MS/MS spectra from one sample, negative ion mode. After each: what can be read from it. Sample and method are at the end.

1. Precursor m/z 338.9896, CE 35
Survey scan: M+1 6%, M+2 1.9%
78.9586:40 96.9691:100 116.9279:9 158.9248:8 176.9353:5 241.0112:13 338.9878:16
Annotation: Ion C6H13O12P2-, likely [M-H]- of C6H14O12P2; structure open. Class: Organooxygen compounds. (p = 0.99). Observed at 107 s.
Peaks:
  338.9878: C6H13O12P2- precursor
  241.0112: C6H10O8P- (H3PO4 lost)
  96.9691: H2O4P-
  78.9586: O3P-
Ranked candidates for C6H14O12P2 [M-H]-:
  Fosfructose, O=P(O)(O)OCC1OC(O)(COP(=O)(O)O)C(O)C1O 0.30
  1,6-di-O-phosphono-fructose, O=C(COP(=O)(O)O)C(O)C(O)C(O)COP(=O)(O)O 0.14
  Fructose 2,6-bisphosphate, O=P(O)(O)OCC1OC(CO)(OP(=O)(O)O)C(O)C1O 0.13
  not listed 0.43

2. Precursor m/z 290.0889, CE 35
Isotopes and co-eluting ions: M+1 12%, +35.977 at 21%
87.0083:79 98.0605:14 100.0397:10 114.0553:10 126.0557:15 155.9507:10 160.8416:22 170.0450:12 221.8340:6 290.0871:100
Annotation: Ion C11H16NO8-, likely [M-H]- of C11H17NO8; structure open. (p = 0.99). Observed at 108 s.
Peaks:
  290.0871: C11H16NO8- precursor
  170.0450: C7H8NO4- (C4H8O4 lost)
  126.0557: C6H8NO2- (C5H8O6 lost)
  114.0553: C5H8NO2- (C6H8O6 lost)
  100.0397: C4H6NO2- (C7H10O6 lost)
  98.0605: C5H8NO- (C6H8O7 lost)
  87.0083: C3H3O3-
Ranked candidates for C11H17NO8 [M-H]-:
  5-N-Acetyl-2-deoxy-2,3-didehydro-neuraminic acid, CC(=O)NC1C(O)C=C(C(=O)O)OC1C(O)C(O)CO 0.27
  N-acetyl-2,7-anhydro-alpha-neuraminic acid, CC(=O)NC1C(O)CC2(C(=O)O)OC(C(O)CO)C1O2 0.06
  CC(=O)NC1C(O)CC(O)(C(=O)O)OC1C(O)C=CO (in silico) 0.03
  COC1(C(=O)O)CC(O)C(NC(C)=O)C(C(O)C=O)O1 0.03
  not listed 0.61

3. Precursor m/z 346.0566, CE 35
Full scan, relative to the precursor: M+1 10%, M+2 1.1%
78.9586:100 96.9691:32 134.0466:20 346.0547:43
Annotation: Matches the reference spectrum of adenosine 5'-monophosphate. Formula C10H14N5O7P, ion [M-H]-, structure Nc1ncnc2c1ncn2C1OC(COP(=O)(O)O)C(O)C1O. Could also be 3'-AMP (Nc1ncnc2c1ncn2C1OC(CO)C(OP(=O)(O)O)C1O). (Nucleosides, nucleotides, and analogues > Purine nucleotides). Observed at 110 s.
Peaks:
  346.0547: C10H13N5O7P- precursor
  134.0466: C5H4N5-
  96.9691: H2O4P-
  78.9586: O3P-

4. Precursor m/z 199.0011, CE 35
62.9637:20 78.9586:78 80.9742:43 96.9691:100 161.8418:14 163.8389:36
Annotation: The ion is C4H8O7P-. (p = 1.00). Observed at 111 s.
Peaks:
  96.9691: H2O4P- (C4H6O3 lost)
  80.9742: H2O3P- (C4H6O4 lost)
  78.9586: O3P- (C4H8O4 lost)

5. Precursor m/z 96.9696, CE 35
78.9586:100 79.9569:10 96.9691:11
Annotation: The ion is H2O4P-. May be an in-source fragment. (p = 0.96). Observed at 112 s.
Peaks:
  96.9691: H2O4P- precursor
  78.9586: O3P- (H2O lost)

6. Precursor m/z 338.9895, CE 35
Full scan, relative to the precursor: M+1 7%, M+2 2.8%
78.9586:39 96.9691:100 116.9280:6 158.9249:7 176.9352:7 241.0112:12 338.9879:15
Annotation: Ion C6H13O12P2-, likely [M-H]- of C6H14O12P2; structure open. Class: Organooxygen compounds. (p = 0.99). Observed at 113 s.
Peaks:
  338.9879: C6H13O12P2- precursor
  241.0112: C6H10O8P- (H3PO4 lost)
  96.9691: H2O4P-
  78.9586: O3P-
Ranked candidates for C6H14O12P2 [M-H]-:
  Fosfructose, O=P(O)(O)OCC1OC(O)(COP(=O)(O)O)C(O)C1O 0.30
  1,6-di-O-phosphono-fructose, O=C(COP(=O)(O)O)C(O)C(O)C(O)COP(=O)(O)O 0.14
  Fructose 2,6-bisphosphate, O=P(O)(O)OCC1OC(CO)(OP(=O)(O)O)C(O)C1O 0.13
  not listed 0.43

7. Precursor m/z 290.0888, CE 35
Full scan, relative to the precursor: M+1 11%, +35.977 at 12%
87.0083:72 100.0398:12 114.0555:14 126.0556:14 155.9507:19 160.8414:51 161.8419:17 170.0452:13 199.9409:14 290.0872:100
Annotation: Ion C11H16NO8-, likely [M-H]- of C11H17NO8; structure open. (p = 0.99). Observed at 113 s.
Peaks:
  290.0872: C11H16NO8- precursor
  170.0452: C7H8NO4- (C4H8O4 lost)
  126.0556: C6H8NO2- (C5H8O6 lost)
  114.0555: C5H8NO2- (C6H8O6 lost)
  100.0398: C4H6NO2- (C7H10O6 lost)
  87.0083: C3H3O3-
Ranked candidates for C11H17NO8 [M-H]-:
  5-N-Acetyl-2-deoxy-2,3-didehydro-neuraminic acid, CC(=O)NC1C(O)C=C(C(=O)O)OC1C(O)C(O)CO 0.27
  N-acetyl-2,7-anhydro-alpha-neuraminic acid, CC(=O)NC1C(O)CC2(C(=O)O)OC(C(O)CO)C1O2 0.06
  CC(=O)NC1C(O)CC(O)(C(=O)O)OC1C(O)C=CO (in silico) 0.03
  COC1(C(=O)O)CC(O)C(NC(C)=O)C(C(O)C=O)O1 0.03
  not listed 0.61

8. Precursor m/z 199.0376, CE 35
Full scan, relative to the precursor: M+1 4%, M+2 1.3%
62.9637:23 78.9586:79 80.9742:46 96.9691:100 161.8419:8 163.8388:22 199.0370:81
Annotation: Ion C5H12O6P-, likely [M-H]- of C5H13O6P; structure open. (p = 0.93). Observed at 114 s.
Peaks:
  199.0370: C5H12O6P- precursor
  96.9691: H2O4P- (C5H10O2 lost)
  80.9742: H2O3P- (C5H10O3 lost)
  78.9586: O3P- (C5H12O3 lost)
Ranked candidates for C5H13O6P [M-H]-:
  [(2R,3S)-2,3,4-trihydroxypentyl] dihydrogen phosphite, CC(O)C(O)C(O)COP(O)O 0.10
  OCC(CO)(CO)COP(O)O 0.04
  not listed 0.86

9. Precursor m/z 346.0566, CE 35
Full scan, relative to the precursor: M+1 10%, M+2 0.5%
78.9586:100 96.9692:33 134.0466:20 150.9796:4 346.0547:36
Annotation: C10H14N5O7P, seen as [M-H]-. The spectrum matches adenosine 5'-monophosphate, Nc1ncnc2c1ncn2C1OC(COP(=O)(O)O)C(O)C1O (MSI level 2). The spectrum does not separate it from 2'-Deoxyguanosine 5'-monophosphate (Nc1nc(=O)c2ncn(C3CC(O)C(COP(=O)(O)O)O3)c2[nH]1). Compound class: Purine nucleotides. Observed at 117 s.
Peaks:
  346.0547: C10H13N5O7P- precursor
  150.9796: C3H4O5P- (C7H9N5O2 lost)
  134.0466: C5H4N5-
  96.9692: H2O4P-
  78.9586: O3P-

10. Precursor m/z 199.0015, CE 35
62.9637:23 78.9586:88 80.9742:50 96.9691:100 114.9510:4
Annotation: The ion is C4H8O7P-. (p = 0.99). Observed at 118 s.
Peaks:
  96.9691: H2O4P- (C4H6O3 lost)
  80.9742: H2O3P- (C4H6O4 lost)
  78.9586: O3P- (C4H8O4 lost)
Ranked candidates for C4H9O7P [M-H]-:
  O=C(C(O)C(O)CO)P(=O)(O)O (in silico) 0.15
  [(2S)-2,3-dihydroxypropoxy]carbonylphosphonic acid, O=C(OCC(O)CO)P(=O)(O)O 0.07
  Erythrose 4-phosphate, O=CC(O)C(O)COP(=O)(O)O 0.04
  not listed 0.74

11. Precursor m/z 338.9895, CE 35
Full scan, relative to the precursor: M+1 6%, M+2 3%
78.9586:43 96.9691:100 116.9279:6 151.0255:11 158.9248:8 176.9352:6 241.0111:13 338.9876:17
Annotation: Ion C6H13O12P2-, likely [M-H]- of C6H14O12P2; structure open. Class: Organooxygen compounds. (p = 0.99). Observed at 118 s.
Peaks:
  338.9876: C6H13O12P2- precursor
  241.0111: C6H10O8P- (H3PO4 lost)
  96.9691: H2O4P-
  78.9586: O3P-
Ranked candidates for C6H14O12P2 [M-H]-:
  Fosfructose, O=P(O)(O)OCC1OC(O)(COP(=O)(O)O)C(O)C1O 0.30
  1,6-di-O-phosphono-fructose, O=C(COP(=O)(O)O)C(O)C(O)C(O)COP(=O)(O)O 0.14
  Fructose 2,6-bisphosphate, O=P(O)(O)OCC1OC(CO)(OP(=O)(O)O)C(O)C1O 0.13
  not listed 0.43

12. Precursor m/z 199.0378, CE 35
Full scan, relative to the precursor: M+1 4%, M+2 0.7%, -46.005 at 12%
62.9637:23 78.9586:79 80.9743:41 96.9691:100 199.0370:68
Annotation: The ion is C5H12O6P-. (p = 1.00). Observed at 119 s.
Peaks:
  199.0370: C5H12O6P- precursor
  96.9691: H2O4P- (C5H10O2 lost)
  80.9743: H2O3P- (C5H10O3 lost)
  78.9586: O3P- (C5H12O3 lost)

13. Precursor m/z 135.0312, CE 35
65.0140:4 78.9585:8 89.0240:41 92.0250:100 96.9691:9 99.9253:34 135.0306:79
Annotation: The ion is C5H3N4O-. (p = 0.99). Observed at 120 s.
Peaks:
  135.0306: C5H3N4O- precursor
  92.0250: C4H2N3- (HNCO lost)
  65.0140: C3HN2- (C2H2N2O lost)

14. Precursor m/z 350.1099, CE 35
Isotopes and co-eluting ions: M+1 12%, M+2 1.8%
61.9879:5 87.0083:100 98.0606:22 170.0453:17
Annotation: Ion C13H20NO10-, likely [M-H]- of C13H21NO10; structure open. Class: Organooxygen compounds. (p = 0.94). Observed at 120 s.
Peaks:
  170.0453: C7H8NO4- (C6H12O6 lost)
  98.0606: C5H8NO-
  87.0083: C3H3O3-
Ranked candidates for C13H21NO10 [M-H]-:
  N-Acetyl-9-O-acetylneuraminic acid, CC(=O)NC1C(O)CC(O)(C(=O)O)OC1C(O)C(O)COC(C)=O 0.47
  7-O-Acetyl-N-acetylneuraminic acid, CC(=O)NC1C(O)CC(O)(C(=O)O)OC1C(OC(C)=O)C(O)CO 0.10
  CC(=O)NC(C(O)CC(=O)C(=O)O)C(O)C(O)C(O)COC(C)=O 0.05
  CC(=O)NC1C(O)CC(O)(C(=O)O)OC1C(O)C(CO)OC(C)=O 0.04
  CC(=O)NC1C(OC(C)=O)CC(O)(C(=O)O)OC1C(O)C(O)CO 0.03
  not listed 0.31

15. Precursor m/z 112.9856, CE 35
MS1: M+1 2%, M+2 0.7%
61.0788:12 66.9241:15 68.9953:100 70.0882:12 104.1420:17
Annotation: Ion C2F3O2-, likely [M-H]- of C2HF3O2; structure open. Class: Carboxylic acids and derivatives. (p = 0.95). Observed at 123 s.
Peaks:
  68.9953: CF3- (CO2 lost)
Ranked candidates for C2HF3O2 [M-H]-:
  Trifluoroacetic acid, O=C(O)C(F)(F)F 0.49
  2,2-difluoro-2-hydroxyacetyl fluoride, O=C(F)C(O)(F)F 0.09
  difluoromethyl carbonofluoridate, O=C(F)OC(F)F 0.05
  not listed 0.37

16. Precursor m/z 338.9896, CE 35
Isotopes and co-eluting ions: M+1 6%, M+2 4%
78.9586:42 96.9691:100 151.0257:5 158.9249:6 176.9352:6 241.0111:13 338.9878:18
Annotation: Ion C6H13O12P2-, likely [M-H]- of C6H14O12P2; structure open. Class: Organooxygen compounds. (p = 0.99). Observed at 123 s.
Peaks:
  338.9878: C6H13O12P2- precursor
  241.0111: C6H10O8P- (H3PO4 lost)
  96.9691: H2O4P-
  78.9586: O3P-
Ranked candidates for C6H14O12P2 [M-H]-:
  Fosfructose, O=P(O)(O)OCC1OC(O)(COP(=O)(O)O)C(O)C1O 0.30
  1,6-di-O-phosphono-fructose, O=C(COP(=O)(O)O)C(O)C(O)C(O)COP(=O)(O)O 0.14
  Fructose 2,6-bisphosphate, O=P(O)(O)OCC1OC(CO)(OP(=O)(O)O)C(O)C1O 0.13
  not listed 0.43

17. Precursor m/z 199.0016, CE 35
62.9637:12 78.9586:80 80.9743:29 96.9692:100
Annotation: The ion is C4H8O7P-. (p = 0.99). Observed at 124 s.
Peaks:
  96.9692: H2O4P- (C4H6O3 lost)
  80.9743: H2O3P- (C4H6O4 lost)
  78.9586: O3P- (C4H8O4 lost)
Ranked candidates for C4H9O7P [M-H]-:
  O=C(C(O)C(O)CO)P(=O)(O)O (in silico) 0.15
  [(2S)-2,3-dihydroxypropoxy]carbonylphosphonic acid, O=C(OCC(O)CO)P(=O)(O)O 0.07
  Erythrose 4-phosphate, O=CC(O)C(O)COP(=O)(O)O 0.04
  not listed 0.74

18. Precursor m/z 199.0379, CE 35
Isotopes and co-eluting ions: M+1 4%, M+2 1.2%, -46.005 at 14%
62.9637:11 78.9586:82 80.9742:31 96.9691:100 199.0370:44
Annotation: The ion is C5H12O6P-. (p = 1.00). Observed at 124 s.
Peaks:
  199.0370: C5H12O6P- precursor
  96.9691: H2O4P- (C5H10O2 lost)
  80.9742: H2O3P- (C5H10O3 lost)
  78.9586: O3P- (C5H12O3 lost)

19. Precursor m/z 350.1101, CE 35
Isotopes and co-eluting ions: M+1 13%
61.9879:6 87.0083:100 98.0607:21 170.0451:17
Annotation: Ion C13H20NO10-, likely [M-H]- of C13H21NO10; structure open. Class: Organooxygen compounds. (p = 0.95). Observed at 125 s.
Peaks:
  170.0451: C7H8NO4- (C6H12O6 lost)
  98.0607: C5H8NO-
  87.0083: C3H3O3-
Ranked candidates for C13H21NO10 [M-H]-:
  N-Acetyl-9-O-acetylneuraminic acid, CC(=O)NC1C(O)CC(O)(C(=O)O)OC1C(O)C(O)COC(C)=O 0.47
  7-O-Acetyl-N-acetylneuraminic acid, CC(=O)NC1C(O)CC(O)(C(=O)O)OC1C(OC(C)=O)C(O)CO 0.10
  CC(=O)NC(C(O)CC(=O)C(=O)O)C(O)C(O)C(O)COC(C)=O 0.05
  CC(=O)NC1C(O)CC(O)(C(=O)O)OC1C(O)C(CO)OC(C)=O 0.04
  CC(=O)NC1C(OC(C)=O)CC(O)(C(=O)O)OC1C(O)C(O)CO 0.03
  not listed 0.31

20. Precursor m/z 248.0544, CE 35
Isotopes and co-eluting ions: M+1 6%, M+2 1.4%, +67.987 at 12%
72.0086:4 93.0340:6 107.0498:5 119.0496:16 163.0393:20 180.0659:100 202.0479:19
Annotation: The ion is C10H11NNaO5-. Class: Carboxylic acids and derivatives. This ion alone may not settle the call. (p = 0.98). Observed at 127 s.
Peaks:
  202.0479: C9H9NNaO3- (CH2O2 lost)
  180.0659: C9H10NO3- (CHNaO2 lost)
  163.0393: C9H7O3- (CH4NNaO2 lost)
  119.0496: C8H7O- (C2H4NNaO4 lost)
  107.0498: C7H7O- (C3H4NNaO4 lost)
  93.0340: C6H5O- (C4H6NNaO4 lost)
  72.0086: C2H2NO2- (C8H9NaO3 lost)

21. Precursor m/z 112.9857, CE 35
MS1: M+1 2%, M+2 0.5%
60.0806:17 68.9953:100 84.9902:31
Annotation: Ion C2F3O2-, likely [M-H]- of C2HF3O2; structure open. (p = 0.98). Observed at 128 s.
Peaks:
  84.9902: CF3O- (CO lost)
  68.9953: CF3- (CO2 lost)
Ranked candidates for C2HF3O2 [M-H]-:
  Trifluoroacetic acid, O=C(O)C(F)(F)F 0.41
  2,2-difluoro-2-hydroxyacetyl fluoride, O=C(F)C(O)(F)F 0.23
  difluoromethyl carbonofluoridate, O=C(F)OC(F)F 0.03
  not listed 0.33

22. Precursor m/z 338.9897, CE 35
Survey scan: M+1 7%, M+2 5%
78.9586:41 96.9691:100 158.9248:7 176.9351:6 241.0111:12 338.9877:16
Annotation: Ion C6H13O12P2-, likely [M-H]- of C6H14O12P2; structure open. Class: Organooxygen compounds. (p = 0.99). Observed at 129 s.
Peaks:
  338.9877: C6H13O12P2- precursor
  241.0111: C6H10O8P- (H3PO4 lost)
  96.9691: H2O4P-
  78.9586: O3P-
Ranked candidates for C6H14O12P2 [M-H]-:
  Fosfructose, O=P(O)(O)OCC1OC(O)(COP(=O)(O)O)C(O)C1O 0.30
  1,6-di-O-phosphono-fructose, O=C(COP(=O)(O)O)C(O)C(O)C(O)COP(=O)(O)O 0.14
  Fructose 2,6-bisphosphate, O=P(O)(O)OCC1OC(CO)(OP(=O)(O)O)C(O)C1O 0.13
  not listed 0.43

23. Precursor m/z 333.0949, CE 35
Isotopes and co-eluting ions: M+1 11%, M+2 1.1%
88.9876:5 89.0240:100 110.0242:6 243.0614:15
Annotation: Ion formula probably C12H17N2O9-. (p = 0.60). Observed at 130 s.
Peaks:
  243.0614: C9H11N2O6- (C3H6O3 lost)
  110.0242: C5H4NO2-
  89.0240: C3H5O3-
  88.9876: C2HO4-

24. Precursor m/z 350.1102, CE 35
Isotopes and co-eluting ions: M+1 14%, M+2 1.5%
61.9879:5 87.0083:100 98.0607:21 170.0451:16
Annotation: Ion C13H20NO10-, likely [M-H]- of C13H21NO10; structure open. Class: Organooxygen compounds. (p = 0.95). Observed at 130 s.
Peaks:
  170.0451: C7H8NO4- (C6H12O6 lost)
  98.0607: C5H8NO-
  87.0083: C3H3O3-
Ranked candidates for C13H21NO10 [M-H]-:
  N-Acetyl-9-O-acetylneuraminic acid, CC(=O)NC1C(O)CC(O)(C(=O)O)OC1C(O)C(O)COC(C)=O 0.47
  7-O-Acetyl-N-acetylneuraminic acid, CC(=O)NC1C(O)CC(O)(C(=O)O)OC1C(OC(C)=O)C(O)CO 0.10
  CC(=O)NC(C(O)CC(=O)C(=O)O)C(O)C(O)C(O)COC(C)=O 0.05
  CC(=O)NC1C(O)CC(O)(C(=O)O)OC1C(O)C(CO)OC(C)=O 0.04
  CC(=O)NC1C(OC(C)=O)CC(O)(C(=O)O)OC1C(O)C(O)CO 0.03
  not listed 0.31

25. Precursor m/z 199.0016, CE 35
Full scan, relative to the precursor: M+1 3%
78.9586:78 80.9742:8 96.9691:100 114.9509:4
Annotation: Ion C4H8O7P-, likely [M-H]- of C4H9O7P; structure open. (p = 1.00). Observed at 133 s.
Peaks:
  96.9691: H2O4P- (C4H6O3 lost)
  80.9742: H2O3P- (C4H6O4 lost)
  78.9586: O3P- (C4H8O4 lost)
Ranked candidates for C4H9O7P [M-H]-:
  Erythrose 4-phosphate, O=CC(O)C(O)COP(=O)(O)O 0.49
  phosphono 2,3-dihydroxybutanoate, CC(O)C(O)C(=O)OP(=O)(O)O 0.06
  not listed 0.45

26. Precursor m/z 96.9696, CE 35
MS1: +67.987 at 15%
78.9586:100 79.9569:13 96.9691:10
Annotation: The ion is H2O4P-. May be an in-source fragment. (p = 0.94). Observed at 133 s.
Peaks:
  96.9691: H2O4P- precursor
  78.9586: O3P- (H2O lost)

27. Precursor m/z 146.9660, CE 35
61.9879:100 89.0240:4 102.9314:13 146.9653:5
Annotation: No confident match or formula. Observed at 134 s.

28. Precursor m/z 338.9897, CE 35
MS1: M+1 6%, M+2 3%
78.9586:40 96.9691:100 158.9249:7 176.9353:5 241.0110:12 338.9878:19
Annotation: Ion C6H13O12P2-, likely [M-H]- of C6H14O12P2; structure open. Class: Organooxygen compounds. (p = 0.99). Observed at 134 s.
Peaks:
  338.9878: C6H13O12P2- precursor
  241.0110: C6H10O8P- (H3PO4 lost)
  96.9691: H2O4P-
  78.9586: O3P-
Ranked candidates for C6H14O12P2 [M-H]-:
  Fosfructose, O=P(O)(O)OCC1OC(O)(COP(=O)(O)O)C(O)C1O 0.30
  1,6-di-O-phosphono-fructose, O=C(COP(=O)(O)O)C(O)C(O)C(O)COP(=O)(O)O 0.14
  Fructose 2,6-bisphosphate, O=P(O)(O)OCC1OC(CO)(OP(=O)(O)O)C(O)C1O 0.13
  not listed 0.43

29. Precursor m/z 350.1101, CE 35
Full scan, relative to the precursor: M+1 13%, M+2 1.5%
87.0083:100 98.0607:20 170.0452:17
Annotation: Ion C13H20NO10-, likely [M-H]- of C13H21NO10; structure open. Class: Organooxygen compounds. (p = 0.95). Observed at 135 s.
Peaks:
  170.0452: C7H8NO4- (C6H12O6 lost)
  98.0607: C5H8NO-
  87.0083: C3H3O3-
Ranked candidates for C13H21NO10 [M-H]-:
  N-Acetyl-9-O-acetylneuraminic acid, CC(=O)NC1C(O)CC(O)(C(=O)O)OC1C(O)C(O)COC(C)=O 0.47
  7-O-Acetyl-N-acetylneuraminic acid, CC(=O)NC1C(O)CC(O)(C(=O)O)OC1C(OC(C)=O)C(O)CO 0.10
  CC(=O)NC(C(O)CC(=O)C(=O)O)C(O)C(O)C(O)COC(C)=O 0.05
  CC(=O)NC1C(O)CC(O)(C(=O)O)OC1C(O)C(CO)OC(C)=O 0.04
  CC(=O)NC1C(OC(C)=O)CC(O)(C(=O)O)OC1C(O)C(O)CO 0.03
  not listed 0.31

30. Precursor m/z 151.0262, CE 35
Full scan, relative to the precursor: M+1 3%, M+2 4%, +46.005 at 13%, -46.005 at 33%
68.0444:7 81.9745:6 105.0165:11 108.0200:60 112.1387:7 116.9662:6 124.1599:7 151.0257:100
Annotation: The ion is C5H3N4O2-. (p = 0.98). Observed at 137 s.
Peaks:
  151.0257: C5H3N4O2- precursor
  108.0200: C4H2N3O- (HNCO lost)

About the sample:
Organism or sample type: Homo sapiens
Mass spectrometer: Thermo Fusion Tribrid Orbitrap
Sample: material: colon biopsy; treatment: none (non-IBD control); clinical group: non-IBD control; factor: Control; chromatography: Reversed phase; ACQUITY UPLC CSH C18 (100 x 1 mm, 1.7 um); sample source: Biopsy
Data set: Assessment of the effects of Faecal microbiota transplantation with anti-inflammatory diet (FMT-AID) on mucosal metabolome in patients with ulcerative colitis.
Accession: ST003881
